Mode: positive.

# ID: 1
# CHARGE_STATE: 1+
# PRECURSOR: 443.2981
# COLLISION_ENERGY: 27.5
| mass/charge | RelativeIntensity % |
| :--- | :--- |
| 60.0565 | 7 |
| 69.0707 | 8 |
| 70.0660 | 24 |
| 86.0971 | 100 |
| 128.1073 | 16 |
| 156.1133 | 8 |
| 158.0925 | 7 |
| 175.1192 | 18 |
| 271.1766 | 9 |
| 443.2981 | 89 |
C20H39N6O5+; most likely C20H38N6O5 as [M+H]+. No structure assigned.
Ranked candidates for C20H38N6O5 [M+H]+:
30% Leupeptin acid, CC(=O)NC(CC(C)C)C(=O)NC(CC(C)C)C(=O)NC(CCCN=C(N)N)C(=O)O
70% something else
Peaks:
443.2981 = C20H39N6O5+ precursor
271.1766 = C12H23N4O3+
175.1192 = C6H15N4O2+
158.0925 = C6H12N3O2+
156.1133 = C7H14N3O+
128.1073 = C7H14NO+
86.0971 = C5H12N+
70.0660 = C4H8N+
69.0707 = C5H9+

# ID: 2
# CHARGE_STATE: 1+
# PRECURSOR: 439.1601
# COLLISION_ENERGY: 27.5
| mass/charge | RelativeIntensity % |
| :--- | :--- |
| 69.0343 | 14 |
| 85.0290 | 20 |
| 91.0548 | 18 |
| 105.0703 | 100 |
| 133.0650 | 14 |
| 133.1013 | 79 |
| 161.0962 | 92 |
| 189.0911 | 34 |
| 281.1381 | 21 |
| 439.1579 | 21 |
Ion formula probably C21H27O10+.
Peaks:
439.1579 = C21H27O10+ precursor
281.1381 = C15H21O5+
189.0911 = C12H13O2+
161.0962 = C11H13O+
133.1013 = C10H13+
133.0650 = C9H9O+
105.0703 = C8H9+
91.0548 = C7H7+
85.0290 = C4H5O2+
69.0343 = C4H5O+

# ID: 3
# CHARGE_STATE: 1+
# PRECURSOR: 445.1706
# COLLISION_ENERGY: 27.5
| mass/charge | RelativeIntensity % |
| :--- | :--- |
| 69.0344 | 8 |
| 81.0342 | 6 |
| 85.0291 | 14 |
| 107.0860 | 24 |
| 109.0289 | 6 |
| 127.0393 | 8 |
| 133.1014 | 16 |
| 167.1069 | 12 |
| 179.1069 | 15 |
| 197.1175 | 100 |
C20H29O11+; most likely C20H28O11 as [M+H]+. No structure assigned.
Ranked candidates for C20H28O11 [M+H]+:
11% CC1(C)CC(OC2OC(COC(=O)CC(=O)O)C(O)C(O)C2O)CC2(C)OC(=O)C=C12 (in silico)
89% something else
Peaks:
197.1175 = C11H17O3+
179.1069 = C11H15O2+
167.1069 = C10H15O2+
133.1014 = C10H13+
127.0393 = C6H7O3+
109.0289 = C6H5O2+
107.0860 = C8H11+
85.0291 = C4H5O2+
81.0342 = C5H5O+
69.0344 = C4H5O+

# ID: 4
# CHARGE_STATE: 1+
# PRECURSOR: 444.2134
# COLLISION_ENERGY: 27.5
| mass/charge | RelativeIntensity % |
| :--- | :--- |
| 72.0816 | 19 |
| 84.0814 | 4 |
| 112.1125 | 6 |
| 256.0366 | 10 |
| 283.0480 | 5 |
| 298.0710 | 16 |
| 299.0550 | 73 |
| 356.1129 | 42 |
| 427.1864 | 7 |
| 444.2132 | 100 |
C23H30N3O6+; most likely C23H29N3O6 as [M+H]+. No structure assigned.
Peaks:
444.2132 = C23H30N3O6+ precursor
427.1864 = C23H27N2O6+
356.1129 = C19H18NO6+
299.0550 = C16H11O6+
298.0710 = C16H12NO5+
112.1125 = C7H14N+
84.0814 = C5H10N+
72.0816 = C4H10N+

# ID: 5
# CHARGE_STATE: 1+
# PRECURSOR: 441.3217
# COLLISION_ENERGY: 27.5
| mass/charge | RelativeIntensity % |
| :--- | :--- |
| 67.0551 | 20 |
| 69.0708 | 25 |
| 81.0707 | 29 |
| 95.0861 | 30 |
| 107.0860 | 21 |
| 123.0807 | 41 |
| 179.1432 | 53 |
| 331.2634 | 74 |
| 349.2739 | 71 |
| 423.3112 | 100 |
C25H45O6+; most likely C25H44O6 as [M+H]+. No structure assigned.
Ranked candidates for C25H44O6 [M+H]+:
11% 2,3-dihydroxypropyl (Z)-9,10-diacetyloctadec-9-enoate, CCCCCCCCC(C(C)=O)=C(CCCCCCCC(=O)OCC(O)CO)C(C)=O
89% something else
Peaks:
423.3112 = C25H43O5+
349.2739 = C22H37O3+
331.2634 = C22H35O2+
179.1432 = C12H19O+
123.0807 = C8H11O+
107.0860 = C8H11+
95.0861 = C7H11+
81.0707 = C6H9+
69.0708 = C5H9+
67.0551 = C5H7+

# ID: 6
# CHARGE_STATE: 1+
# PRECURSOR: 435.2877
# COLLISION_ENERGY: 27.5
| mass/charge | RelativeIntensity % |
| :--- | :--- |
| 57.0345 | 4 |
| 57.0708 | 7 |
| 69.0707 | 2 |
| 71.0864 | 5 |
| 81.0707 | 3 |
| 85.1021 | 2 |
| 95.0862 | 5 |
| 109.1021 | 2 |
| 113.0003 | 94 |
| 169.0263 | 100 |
C22H44O6P+; most likely C22H43O6P as [M+H]+. No structure assigned.
Ranked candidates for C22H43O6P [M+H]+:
15% CCCCCCCCC=CCCCCCCC=COCC(O)COP(=O)(O)OC (in silico)
85% something else
Peaks:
169.0263 = C4H10O5P+
113.0003 = CH6O4P+
95.0862 = C7H11+
71.0864 = C5H11+
57.0708 = C4H9+
57.0345 = C3H5O+

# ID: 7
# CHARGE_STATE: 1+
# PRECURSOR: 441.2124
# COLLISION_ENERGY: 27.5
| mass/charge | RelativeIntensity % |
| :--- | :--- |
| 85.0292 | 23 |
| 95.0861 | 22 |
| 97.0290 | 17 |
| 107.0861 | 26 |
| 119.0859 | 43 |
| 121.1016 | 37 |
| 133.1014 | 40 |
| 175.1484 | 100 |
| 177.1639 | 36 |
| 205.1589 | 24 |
The ion is C22H33O9+.
Peaks:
205.1589 = C14H21O+
177.1639 = C13H21+
175.1484 = C13H19+
133.1014 = C10H13+
121.1016 = C9H13+
119.0859 = C9H11+
107.0861 = C8H11+
97.0290 = C5H5O2+
95.0861 = C7H11+
85.0292 = C4H5O2+

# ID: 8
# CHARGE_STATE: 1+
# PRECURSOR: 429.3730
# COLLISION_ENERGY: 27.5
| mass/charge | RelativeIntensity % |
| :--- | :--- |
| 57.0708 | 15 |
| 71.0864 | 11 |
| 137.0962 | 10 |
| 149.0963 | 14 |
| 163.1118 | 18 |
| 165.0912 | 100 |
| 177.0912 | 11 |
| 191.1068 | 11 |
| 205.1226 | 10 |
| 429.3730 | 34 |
The ion is C29H49O2+. Likely class: Prenol lipids.
Ranked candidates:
12% Cc1c(C)c2c(c(C)c1O)C=CC(C)(CCCC(C)CCCC(C)CCCC(C)C)O2 as [M+H]+
9% Tocopherylquinone, CC1=C(C)C(=O)C(CCC(C)(O)CCCC(C)CCCC(C)CCCC(C)C)=C(C)C1=O as [M+H-H2O]+
4% Cc1c(C)c2c(c(C)c1O)CCC(C)(CCCC(C)CCCC(C)CCCC(C)(C)O)O2 as [M+H-H2O]+
3% 13-hydroxy-alpha-tocopherol, Cc1c(C)c2c(c(C)c1O)CCC(C)(CCCC(C)CCCC(C)CCCC(C)CO)O2 as [M+H-H2O]+
72% something else
Peaks:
429.3730 = C29H49O2+ precursor
205.1226 = C13H17O2+
191.1068 = C12H15O2+
177.0912 = C11H13O2+
165.0912 = C10H13O2+
163.1118 = C11H15O+
149.0963 = C10H13O+
137.0962 = C9H13O+
71.0864 = C5H11+
57.0708 = C4H9+

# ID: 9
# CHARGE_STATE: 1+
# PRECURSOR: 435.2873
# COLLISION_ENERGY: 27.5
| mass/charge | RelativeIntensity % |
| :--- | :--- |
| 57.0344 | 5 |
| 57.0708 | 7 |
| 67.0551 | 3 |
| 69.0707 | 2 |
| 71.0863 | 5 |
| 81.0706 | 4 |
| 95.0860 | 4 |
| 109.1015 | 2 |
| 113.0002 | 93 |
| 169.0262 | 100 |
C22H44O6P+; most likely C22H43O6P as [M+H]+. No structure assigned.
Ranked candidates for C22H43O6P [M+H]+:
15% CCCCCCCCC=CCCCCCCC=COCC(O)COP(=O)(O)OC (in silico)
85% something else
Peaks:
169.0262 = C4H10O5P+
113.0002 = CH6O4P+
95.0860 = C7H11+
71.0863 = C5H11+
57.0708 = C4H9+
57.0344 = C3H5O+

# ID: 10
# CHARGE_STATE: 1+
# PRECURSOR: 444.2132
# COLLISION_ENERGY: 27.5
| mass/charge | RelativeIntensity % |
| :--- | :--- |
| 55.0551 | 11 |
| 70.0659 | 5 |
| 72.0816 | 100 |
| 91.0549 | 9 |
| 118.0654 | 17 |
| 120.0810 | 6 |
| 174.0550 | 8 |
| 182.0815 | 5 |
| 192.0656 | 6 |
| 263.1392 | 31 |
C23H30N3O6+; most likely C23H29N3O6 as [M+H]+. No structure assigned.
Ranked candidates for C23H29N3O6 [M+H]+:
20% CC(C)C(N)C(=O)NC(C(=O)NC(Cc1ccc(O)cc1)C(=O)O)C(O)c1ccccc1 (in silico)
3% Val-Tyr-Tyr, CC(C)C(N)C(=O)NC(Cc1ccc(O)cc1)C(=O)NC(Cc1ccc(O)cc1)C(=O)O
77% something else
Peaks:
263.1392 = C14H19N2O3+
192.0656 = C10H10NO3+
182.0815 = C9H12NO3+
174.0550 = C10H8NO2+
120.0810 = C8H10N+
118.0654 = C8H8N+
91.0549 = C7H7+
72.0816 = C4H10N+
70.0659 = C4H8N+
55.0551 = C4H7+

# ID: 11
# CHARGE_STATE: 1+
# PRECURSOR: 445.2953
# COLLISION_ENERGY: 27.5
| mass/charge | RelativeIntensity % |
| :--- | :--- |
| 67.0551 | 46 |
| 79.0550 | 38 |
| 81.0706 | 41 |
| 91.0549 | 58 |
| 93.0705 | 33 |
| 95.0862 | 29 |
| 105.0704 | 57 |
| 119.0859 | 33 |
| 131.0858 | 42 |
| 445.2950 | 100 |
The ion is C27H41O5+.
Peaks:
445.2950 = C27H41O5+ precursor
131.0858 = C10H11+
119.0859 = C9H11+
105.0704 = C8H9+
95.0862 = C7H11+
93.0705 = C7H9+
91.0549 = C7H7+
81.0706 = C6H9+
79.0550 = C6H7+
67.0551 = C5H7+

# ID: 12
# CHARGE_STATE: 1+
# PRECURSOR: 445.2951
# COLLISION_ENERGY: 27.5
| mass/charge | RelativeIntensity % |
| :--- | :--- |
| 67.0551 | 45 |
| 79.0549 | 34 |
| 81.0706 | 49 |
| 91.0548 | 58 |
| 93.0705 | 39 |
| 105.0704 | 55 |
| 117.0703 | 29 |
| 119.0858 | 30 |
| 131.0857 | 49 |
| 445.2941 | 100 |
The ion is C27H41O5+.
Peaks:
445.2941 = C27H41O5+ precursor
131.0857 = C10H11+
119.0858 = C9H11+
117.0703 = C9H9+
105.0704 = C8H9+
93.0705 = C7H9+
91.0548 = C7H7+
81.0706 = C6H9+
79.0549 = C6H7+
67.0551 = C5H7+

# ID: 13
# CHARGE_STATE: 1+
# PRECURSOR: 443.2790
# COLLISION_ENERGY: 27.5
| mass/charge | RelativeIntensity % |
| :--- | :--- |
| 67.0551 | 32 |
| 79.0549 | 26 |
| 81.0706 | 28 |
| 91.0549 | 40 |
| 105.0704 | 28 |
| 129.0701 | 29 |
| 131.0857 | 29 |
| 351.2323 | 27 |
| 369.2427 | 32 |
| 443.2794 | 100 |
The ion is C27H39O5+.
Peaks:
443.2794 = C27H39O5+ precursor
369.2427 = C24H33O3+
351.2323 = C24H31O2+
131.0857 = C10H11+
129.0701 = C10H9+
105.0704 = C8H9+
91.0549 = C7H7+
81.0706 = C6H9+
79.0549 = C6H7+
67.0551 = C5H7+

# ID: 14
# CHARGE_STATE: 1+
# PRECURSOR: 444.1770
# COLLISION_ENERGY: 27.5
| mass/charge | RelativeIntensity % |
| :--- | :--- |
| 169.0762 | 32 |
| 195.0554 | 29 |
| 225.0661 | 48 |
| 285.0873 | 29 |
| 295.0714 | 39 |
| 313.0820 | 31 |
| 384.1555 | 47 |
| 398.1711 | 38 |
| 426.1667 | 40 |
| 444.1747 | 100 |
C22H26N3O7+; most likely C22H25N3O7 as [M+H]+. No structure assigned.
Peaks:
444.1747 = C22H26N3O7+ precursor
426.1667 = C22H24N3O6+
398.1711 = C21H24N3O5+
384.1555 = C20H22N3O5+
313.0820 = C16H13N2O5+
295.0714 = C16H11N2O4+
285.0873 = C15H13N2O4+
225.0661 = C13H9N2O2+
195.0554 = C12H7N2O+
169.0762 = C11H9N2+

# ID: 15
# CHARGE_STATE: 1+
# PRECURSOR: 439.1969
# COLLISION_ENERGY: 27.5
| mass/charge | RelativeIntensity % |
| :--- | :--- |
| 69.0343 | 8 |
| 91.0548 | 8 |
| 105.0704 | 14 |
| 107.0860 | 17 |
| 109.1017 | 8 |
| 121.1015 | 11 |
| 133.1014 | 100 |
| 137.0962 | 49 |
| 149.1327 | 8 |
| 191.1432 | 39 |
The ion is C22H31O9+.
Peaks:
191.1432 = C13H19O+
149.1327 = C11H17+
137.0962 = C9H13O+
133.1014 = C10H13+
121.1015 = C9H13+
109.1017 = C8H13+
107.0860 = C8H11+
105.0704 = C8H9+
91.0548 = C7H7+
69.0343 = C4H5O+

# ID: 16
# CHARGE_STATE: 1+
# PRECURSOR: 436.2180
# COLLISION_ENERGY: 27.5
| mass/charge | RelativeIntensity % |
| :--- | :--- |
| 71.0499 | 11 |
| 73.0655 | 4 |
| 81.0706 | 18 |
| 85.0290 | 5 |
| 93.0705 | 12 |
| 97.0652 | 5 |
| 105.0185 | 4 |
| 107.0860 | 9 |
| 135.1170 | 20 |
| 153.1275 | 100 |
C19H34NO10+; most likely C19H30O10 as [M+NH4]+. No structure assigned.
Peaks:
153.1275 = C10H17O+
135.1170 = C10H15+
107.0860 = C8H11+
105.0185 = C3H5O4+
97.0652 = C6H9O+
93.0705 = C7H9+
85.0290 = C4H5O2+
81.0706 = C6H9+
73.0655 = C4H9O+
71.0499 = C4H7O+

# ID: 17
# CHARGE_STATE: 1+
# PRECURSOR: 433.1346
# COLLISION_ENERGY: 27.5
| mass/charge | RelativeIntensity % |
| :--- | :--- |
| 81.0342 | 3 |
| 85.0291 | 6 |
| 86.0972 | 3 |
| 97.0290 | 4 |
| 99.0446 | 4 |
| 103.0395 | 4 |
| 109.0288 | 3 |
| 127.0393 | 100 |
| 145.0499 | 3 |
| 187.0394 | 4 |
C18H25O12+; most likely C18H24O12 as [M+H]+. No structure assigned.
Ranked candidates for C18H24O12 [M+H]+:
30% Licoagroside B, Cc1occc(=O)c1OC1OC(COC(=O)CC(C)(O)CC(=O)O)C(O)C(O)C1O
70% something else
Peaks:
187.0394 = C11H7O3+
127.0393 = C6H7O3+
103.0395 = C4H7O3+
97.0290 = C5H5O2+
85.0291 = C4H5O2+

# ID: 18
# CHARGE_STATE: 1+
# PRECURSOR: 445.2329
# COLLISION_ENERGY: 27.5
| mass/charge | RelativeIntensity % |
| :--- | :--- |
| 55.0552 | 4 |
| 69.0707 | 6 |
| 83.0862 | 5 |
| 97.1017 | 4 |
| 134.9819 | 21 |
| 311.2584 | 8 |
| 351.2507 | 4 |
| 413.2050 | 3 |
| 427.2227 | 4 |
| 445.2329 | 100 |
C20H39NaO7P+; most likely C20H39O7P as [M+Na]+. No structure assigned. Likely class: Glycerophospholipids.
Ranked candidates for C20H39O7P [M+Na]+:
17% CCCCCCC=CCCCCCCCC(=O)OCC(O)COP(=O)(O)OC (in silico)
83% something else
Peaks:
445.2329 = C20H39NaO7P+ precursor
427.2227 = C20H37NaO6P+
351.2507 = C19H36NaO4+
311.2584 = C19H35O3+
134.9819 = CH5NaO4P+
97.1017 = C7H13+
83.0862 = C6H11+
69.0707 = C5H9+
55.0552 = C4H7+

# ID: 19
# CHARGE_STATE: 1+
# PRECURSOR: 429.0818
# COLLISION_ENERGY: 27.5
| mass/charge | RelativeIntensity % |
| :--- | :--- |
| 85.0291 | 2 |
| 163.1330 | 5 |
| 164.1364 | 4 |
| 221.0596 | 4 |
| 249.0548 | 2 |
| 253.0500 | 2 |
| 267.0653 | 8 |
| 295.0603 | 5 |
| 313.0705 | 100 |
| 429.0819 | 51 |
Ion formula probably C21H17O10+.
Peaks:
429.0819 = C21H17O10+ precursor
313.0705 = C17H13O6+
295.0603 = C17H11O5+
267.0653 = C16H11O4+

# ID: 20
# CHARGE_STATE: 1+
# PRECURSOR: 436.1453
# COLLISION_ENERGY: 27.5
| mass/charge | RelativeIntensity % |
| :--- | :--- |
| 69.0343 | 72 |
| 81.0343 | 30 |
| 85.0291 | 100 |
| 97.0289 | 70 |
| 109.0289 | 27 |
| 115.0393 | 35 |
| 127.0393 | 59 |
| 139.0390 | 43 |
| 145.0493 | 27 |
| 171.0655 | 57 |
The ion is C17H26NO12+.
Peaks:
171.0655 = C8H11O4+
145.0493 = C6H9O4+
139.0390 = C7H7O3+
127.0393 = C6H7O3+
115.0393 = C5H7O3+
109.0289 = C6H5O2+
97.0289 = C5H5O2+
85.0291 = C4H5O2+
81.0343 = C5H5O+
69.0343 = C4H5O+

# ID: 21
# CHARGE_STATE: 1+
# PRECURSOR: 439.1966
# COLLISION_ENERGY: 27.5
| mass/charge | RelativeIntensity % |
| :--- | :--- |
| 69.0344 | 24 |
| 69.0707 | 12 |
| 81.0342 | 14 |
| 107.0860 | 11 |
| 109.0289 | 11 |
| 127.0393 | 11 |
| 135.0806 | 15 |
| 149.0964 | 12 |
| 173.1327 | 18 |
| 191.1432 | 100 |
The ion is C22H31O9+.
Peaks:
191.1432 = C13H19O+
173.1327 = C13H17+
149.0964 = C10H13O+
135.0806 = C9H11O+
127.0393 = C6H7O3+
109.0289 = C6H5O2+
107.0860 = C8H11+
81.0342 = C5H5O+
69.0707 = C5H9+
69.0344 = C4H5O+

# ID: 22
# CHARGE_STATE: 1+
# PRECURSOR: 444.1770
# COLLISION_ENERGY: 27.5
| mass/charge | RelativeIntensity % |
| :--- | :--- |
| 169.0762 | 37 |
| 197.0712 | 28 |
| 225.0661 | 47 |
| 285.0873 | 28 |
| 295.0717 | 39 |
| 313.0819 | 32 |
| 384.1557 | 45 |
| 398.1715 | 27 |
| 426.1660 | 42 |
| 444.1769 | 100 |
C22H26N3O7+; most likely C22H25N3O7 as [M+H]+. No structure assigned.
Peaks:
444.1769 = C22H26N3O7+ precursor
426.1660 = C22H24N3O6+
398.1715 = C21H24N3O5+
384.1557 = C20H22N3O5+
313.0819 = C16H13N2O5+
295.0717 = C16H11N2O4+
285.0873 = C15H13N2O4+
225.0661 = C13H9N2O2+
197.0712 = C12H9N2O+
169.0762 = C11H9N2+

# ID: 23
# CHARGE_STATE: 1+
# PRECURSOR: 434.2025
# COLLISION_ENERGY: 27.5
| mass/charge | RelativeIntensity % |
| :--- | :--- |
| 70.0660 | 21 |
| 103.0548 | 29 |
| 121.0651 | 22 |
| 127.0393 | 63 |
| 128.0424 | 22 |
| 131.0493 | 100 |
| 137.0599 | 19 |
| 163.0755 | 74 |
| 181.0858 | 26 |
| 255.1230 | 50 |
The ion is C19H32NO10+.
Peaks:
255.1230 = C13H19O5+
181.0858 = C10H13O3+
163.0755 = C10H11O2+
137.0599 = C8H9O2+
131.0493 = C9H7O+
127.0393 = C6H7O3+
121.0651 = C8H9O+
103.0548 = C8H7+

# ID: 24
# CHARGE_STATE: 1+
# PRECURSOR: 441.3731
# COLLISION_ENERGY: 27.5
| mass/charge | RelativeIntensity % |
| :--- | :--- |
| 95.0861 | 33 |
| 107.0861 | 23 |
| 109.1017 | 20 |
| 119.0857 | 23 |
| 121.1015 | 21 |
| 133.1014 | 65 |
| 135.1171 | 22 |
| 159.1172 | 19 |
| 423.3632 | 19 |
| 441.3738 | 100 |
The ion is C30H49O2+.
Ranked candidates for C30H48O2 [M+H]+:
8% allobetulone, CC1(C)CCC23CCC4(C)C(CCC5C6(C)CCC(=O)C(C)(C)C6CCC54C)C2C1OC3
4% Betulinaldehyde, C=C(C)C1CCC2(C=O)CCC3(C)C(CCC4C5(C)CCC(O)C(C)(C)C5CCC43C)C12
4% CC1(C)CCC23CCC4(C)C(CCC5C6(C)C(=O)CCC(C)(C)C6CCC54C)C2C1OC3
3% C=C(C=O)C1CCC2(C)CCC3(C)C(CCC4C5(C)CCC(O)C(C)(C)C5CCC43C)C12
81% something else
Peaks:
441.3738 = C30H49O2+ precursor
423.3632 = C30H47O+
159.1172 = C12H15+
135.1171 = C10H15+
133.1014 = C10H13+
121.1015 = C9H13+
119.0857 = C9H11+
109.1017 = C8H13+
107.0861 = C8H11+
95.0861 = C7H11+

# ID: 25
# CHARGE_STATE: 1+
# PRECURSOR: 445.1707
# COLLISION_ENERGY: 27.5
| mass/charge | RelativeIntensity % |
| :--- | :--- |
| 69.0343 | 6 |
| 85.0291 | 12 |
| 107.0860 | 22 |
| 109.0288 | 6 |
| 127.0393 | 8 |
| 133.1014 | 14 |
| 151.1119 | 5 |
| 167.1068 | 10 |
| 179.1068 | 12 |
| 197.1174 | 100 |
C20H29O11+; most likely C20H28O11 as [M+H]+. No structure assigned.
Ranked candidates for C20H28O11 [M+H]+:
11% CC1(C)CC(OC2OC(COC(=O)CC(=O)O)C(O)C(O)C2O)CC2(C)OC(=O)C=C12 (in silico)
89% something else
Peaks:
197.1174 = C11H17O3+
179.1068 = C11H15O2+
167.1068 = C10H15O2+
151.1119 = C10H15O+
133.1014 = C10H13+
127.0393 = C6H7O3+
109.0288 = C6H5O2+
107.0860 = C8H11+
85.0291 = C4H5O2+
69.0343 = C4H5O+

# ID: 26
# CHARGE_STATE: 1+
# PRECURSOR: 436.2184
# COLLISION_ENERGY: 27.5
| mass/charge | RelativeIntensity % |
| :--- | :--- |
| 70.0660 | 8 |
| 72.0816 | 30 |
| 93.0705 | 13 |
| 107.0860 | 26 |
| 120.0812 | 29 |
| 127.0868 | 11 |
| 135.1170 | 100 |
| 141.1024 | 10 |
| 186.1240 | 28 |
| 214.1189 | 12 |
The ion is C19H34NO10+.
Peaks:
135.1170 = C10H15+
107.0860 = C8H11+
93.0705 = C7H9+

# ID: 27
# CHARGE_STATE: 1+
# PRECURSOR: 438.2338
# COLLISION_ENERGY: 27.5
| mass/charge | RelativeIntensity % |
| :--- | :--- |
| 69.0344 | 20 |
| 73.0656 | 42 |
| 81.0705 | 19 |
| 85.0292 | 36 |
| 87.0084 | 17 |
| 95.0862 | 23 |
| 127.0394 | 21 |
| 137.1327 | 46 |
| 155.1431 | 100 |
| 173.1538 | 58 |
C19H36NO10+; most likely C19H32O10 as [M+NH4]+. No structure assigned.
Peaks:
173.1538 = C10H21O2+
155.1431 = C10H19O+
137.1327 = C10H17+
127.0394 = C6H7O3+
95.0862 = C7H11+
87.0084 = C3H3O3+
85.0292 = C4H5O2+
81.0705 = C6H9+
73.0656 = C4H9O+
69.0344 = C4H5O+

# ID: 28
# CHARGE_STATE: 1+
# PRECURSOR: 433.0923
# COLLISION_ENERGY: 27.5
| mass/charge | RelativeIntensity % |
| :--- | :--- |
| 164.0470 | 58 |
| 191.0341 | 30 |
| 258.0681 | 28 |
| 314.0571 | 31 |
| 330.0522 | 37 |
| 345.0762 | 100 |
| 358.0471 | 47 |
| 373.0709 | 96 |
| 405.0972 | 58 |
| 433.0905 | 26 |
The ion is C24H17O8+.
Peaks:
433.0905 = C24H17O8+ precursor
405.0972 = C23H17O7+
373.0709 = C22H13O6+
345.0762 = C21H13O5+
258.0681 = C18H10O2+•
191.0341 = C10H7O4+
164.0470 = C9H8O3+•

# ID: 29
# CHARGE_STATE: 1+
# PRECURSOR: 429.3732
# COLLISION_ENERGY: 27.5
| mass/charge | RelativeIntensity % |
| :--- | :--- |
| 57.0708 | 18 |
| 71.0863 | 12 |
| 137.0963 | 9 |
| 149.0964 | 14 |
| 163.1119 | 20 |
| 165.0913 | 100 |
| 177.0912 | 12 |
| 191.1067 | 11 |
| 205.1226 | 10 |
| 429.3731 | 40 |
The ion is C29H49O2+.
Ranked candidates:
12% Cc1c(C)c2c(c(C)c1O)C=CC(C)(CCCC(C)CCCC(C)CCCC(C)C)O2 as [M+H]+
9% Tocopherylquinone, CC1=C(C)C(=O)C(CCC(C)(O)CCCC(C)CCCC(C)CCCC(C)C)=C(C)C1=O as [M+H-H2O]+
4% Cc1c(C)c2c(c(C)c1O)CCC(C)(CCCC(C)CCCC(C)CCCC(C)(C)O)O2 as [M+H-H2O]+
3% 13-hydroxy-alpha-tocopherol, Cc1c(C)c2c(c(C)c1O)CCC(C)(CCCC(C)CCCC(C)CCCC(C)CO)O2 as [M+H-H2O]+
72% something else
Peaks:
429.3731 = C29H49O2+ precursor
205.1226 = C13H17O2+
191.1067 = C12H15O2+
177.0912 = C11H13O2+
165.0913 = C10H13O2+
163.1119 = C11H15O+
149.0964 = C10H13O+
137.0963 = C9H13O+
71.0863 = C5H11+
57.0708 = C4H9+

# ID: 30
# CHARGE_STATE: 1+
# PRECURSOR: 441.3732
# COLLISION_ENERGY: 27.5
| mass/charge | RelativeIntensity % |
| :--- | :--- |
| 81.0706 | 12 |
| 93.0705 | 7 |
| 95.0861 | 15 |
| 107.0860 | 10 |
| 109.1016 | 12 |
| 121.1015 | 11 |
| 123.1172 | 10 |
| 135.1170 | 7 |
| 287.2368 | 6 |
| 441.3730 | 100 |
C30H49O2+; most likely C30H48O2 as [M+H]+. No structure assigned. Likely class: Prenol lipids.
Ranked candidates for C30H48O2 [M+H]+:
8% allobetulone, CC1(C)CCC23CCC4(C)C(CCC5C6(C)CCC(=O)C(C)(C)C6CCC54C)C2C1OC3
6% Canophyllal, CC1C(=O)CCC2C1(C)CCC1C2(C)CCC2(C)C3CC(C)(C)CCC3(C=O)CCC12C
86% something else
Peaks:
441.3730 = C30H49O2+ precursor
287.2368 = C20H31O+
135.1170 = C10H15+
123.1172 = C9H15+
121.1015 = C9H13+
109.1016 = C8H13+
107.0860 = C8H11+
95.0861 = C7H11+
93.0705 = C7H9+
81.0706 = C6H9+

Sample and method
Source given for the study: Ficus carica
Instrument: Q Exactive
Project: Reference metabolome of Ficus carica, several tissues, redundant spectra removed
